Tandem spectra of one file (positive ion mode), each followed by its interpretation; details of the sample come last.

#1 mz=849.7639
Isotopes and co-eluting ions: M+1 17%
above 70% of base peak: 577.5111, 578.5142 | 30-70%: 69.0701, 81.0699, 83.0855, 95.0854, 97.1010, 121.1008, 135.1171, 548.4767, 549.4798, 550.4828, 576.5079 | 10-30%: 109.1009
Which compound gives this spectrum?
The ion is C52H101N2O6+. Another ion of the same compound would help confirm this. Retention 1150 s. CE 27.5.
Assigned peaks: m/z 577.5111 C36H67NO4+• | m/z 549.4798 C34H63NO4+• | m/z 135.1171 C10H15+ | m/z 121.1008 C9H13+ | m/z 109.1009 C8H13+ | m/z 97.1010 C7H13+ | m/z 95.0854 C7H11+ | m/z 83.0855 C6H11+ | m/z 81.0699 C6H9+ | m/z 69.0701 C5H9+

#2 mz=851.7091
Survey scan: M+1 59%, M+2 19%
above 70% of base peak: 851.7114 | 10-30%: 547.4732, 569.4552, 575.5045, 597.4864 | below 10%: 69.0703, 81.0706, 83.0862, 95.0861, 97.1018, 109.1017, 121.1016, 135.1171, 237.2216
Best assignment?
Ion C53H96NaO6+, likely [M+Na]+ of C53H96O6; structure open. Class: Glycerolipids. Retention 1145 s. CE 27.5.
Assigned peaks: m/z 851.7114 precursor | m/z 597.4864 C37H66NaO4+ | m/z 569.4552 C35H62NaO4+ | m/z 237.2216 C16H29O+ | m/z 135.1171 C10H15+ | m/z 121.1016 C9H13+ | m/z 109.1017 C8H13+ | m/z 97.1018 C7H13+ | m/z 95.0861 C7H11+ | m/z 83.0862 C6H11+ | m/z 81.0706 C6H9+ | m/z 69.0703 C5H9+

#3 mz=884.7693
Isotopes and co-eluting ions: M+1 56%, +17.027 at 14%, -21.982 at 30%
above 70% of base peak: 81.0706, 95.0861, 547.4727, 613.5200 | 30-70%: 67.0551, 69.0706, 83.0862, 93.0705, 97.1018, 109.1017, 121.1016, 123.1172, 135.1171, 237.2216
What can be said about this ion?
triacylglycerol; TG 53:5; C56H98O6; [M+NH4]+. Retention 1141 s. CE 27.5.
Assigned peaks: m/z 613.5200 C40H69O4+ | m/z 547.4727 C35H63O4+ | m/z 237.2216 C16H29O+ | m/z 135.1171 C10H15+ | m/z 123.1172 C9H15+ | m/z 121.1016 C9H13+ | m/z 109.1017 C8H13+ | m/z 97.1018 C7H13+ | m/z 95.0861 C7H11+ | m/z 93.0705 C7H9+ | m/z 83.0862 C6H11+ | m/z 81.0706 C6H9+ | m/z 69.0706 C5H9+ | m/z 67.0551 C5H7+

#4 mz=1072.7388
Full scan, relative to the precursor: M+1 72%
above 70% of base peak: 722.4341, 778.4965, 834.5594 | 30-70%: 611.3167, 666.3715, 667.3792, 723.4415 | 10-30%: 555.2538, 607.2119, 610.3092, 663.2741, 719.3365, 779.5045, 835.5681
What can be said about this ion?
Unknown. Retention 1141 s. CE 27.5.

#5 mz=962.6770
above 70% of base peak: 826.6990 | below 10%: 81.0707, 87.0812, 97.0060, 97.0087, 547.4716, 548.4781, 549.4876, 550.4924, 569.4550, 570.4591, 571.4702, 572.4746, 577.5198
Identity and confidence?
No confident match or formula. Retention 1158 s. CE 27.5.

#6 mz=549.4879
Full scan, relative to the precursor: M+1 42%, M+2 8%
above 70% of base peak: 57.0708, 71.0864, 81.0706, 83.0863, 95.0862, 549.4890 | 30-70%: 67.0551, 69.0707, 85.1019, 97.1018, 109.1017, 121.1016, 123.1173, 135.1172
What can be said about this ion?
The ion is C35H65O4+. Class: Glycerolipids. Retention 1163 s. CE 27.5.
Assigned peaks: m/z 549.4890 precursor | m/z 135.1172 C10H15+ | m/z 123.1173 C9H15+ | m/z 121.1016 C9H13+ | m/z 109.1017 C8H13+ | m/z 97.1018 C7H13+ | m/z 95.0862 C7H11+ | m/z 85.1019 C6H13+ | m/z 83.0863 C6H11+ | m/z 81.0706 C6H9+ | m/z 71.0864 C5H11+ | m/z 69.0707 C5H9+ | m/z 67.0551 C5H7+ | m/z 57.0708 C4H9+

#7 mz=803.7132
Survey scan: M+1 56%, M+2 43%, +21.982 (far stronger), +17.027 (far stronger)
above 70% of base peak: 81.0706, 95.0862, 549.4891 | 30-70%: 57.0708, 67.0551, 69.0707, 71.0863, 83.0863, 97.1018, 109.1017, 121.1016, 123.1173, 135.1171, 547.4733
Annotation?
Ion C51H95O6+, likely [M+H]+ of C51H94O6; structure open. Class: Glycerolipids. Retention 1155 s. CE 27.5.
Assigned peaks: m/z 549.4891 C35H65O4+ | m/z 547.4733 C35H63O4+ | m/z 135.1171 C10H15+ | m/z 123.1173 C9H15+ | m/z 121.1016 C9H13+ | m/z 109.1017 C8H13+ | m/z 97.1018 C7H13+ | m/z 95.0862 C7H11+ | m/z 83.0863 C6H11+ | m/z 81.0706 C6H9+ | m/z 71.0863 C5H11+ | m/z 69.0707 C5H9+ | m/z 67.0551 C5H7+ | m/z 57.0708 C4H9+

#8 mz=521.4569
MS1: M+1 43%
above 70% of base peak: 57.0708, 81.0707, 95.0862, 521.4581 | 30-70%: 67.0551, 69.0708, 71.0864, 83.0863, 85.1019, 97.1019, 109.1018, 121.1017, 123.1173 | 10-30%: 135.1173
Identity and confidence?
The ion is C33H61O4+. Class: Glycerolipids. Retention 1164 s. CE 27.5.
Assigned peaks: m/z 521.4581 precursor | m/z 135.1173 C10H15+ | m/z 123.1173 C9H15+ | m/z 121.1017 C9H13+ | m/z 109.1018 C8H13+ | m/z 97.1019 C7H13+ | m/z 95.0862 C7H11+ | m/z 85.1019 C6H13+ | m/z 83.0863 C6H11+ | m/z 81.0707 C6H9+ | m/z 71.0864 C5H11+ | m/z 69.0708 C5H9+ | m/z 67.0551 C5H7+ | m/z 57.0708 C4H9+

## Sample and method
Organism or sample type: Homo sapiens
Mass spectrometer: Thermo Q Exactive Orbitrap
Extract: hexane phase
Time: day 12
Strain: TERT-hWA
Method: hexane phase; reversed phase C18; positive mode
Material: Adipocyte spheroids
Treatment: adipogenic differentiation cocktail
Study: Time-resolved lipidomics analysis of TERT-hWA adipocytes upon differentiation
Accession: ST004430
